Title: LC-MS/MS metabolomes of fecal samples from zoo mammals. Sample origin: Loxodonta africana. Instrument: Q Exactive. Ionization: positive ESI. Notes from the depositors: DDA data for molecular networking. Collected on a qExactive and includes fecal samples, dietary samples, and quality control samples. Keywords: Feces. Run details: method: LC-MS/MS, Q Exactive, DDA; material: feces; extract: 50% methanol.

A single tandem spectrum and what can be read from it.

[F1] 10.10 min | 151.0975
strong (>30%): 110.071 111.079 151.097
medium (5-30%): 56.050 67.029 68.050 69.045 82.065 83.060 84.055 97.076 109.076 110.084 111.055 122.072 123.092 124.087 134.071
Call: Fragments: 110.071 C5H8N3+, 69.045 C3H5N2+. Ion formula C7H11N4+; adduct and structure open. Estimated probability 1.00.
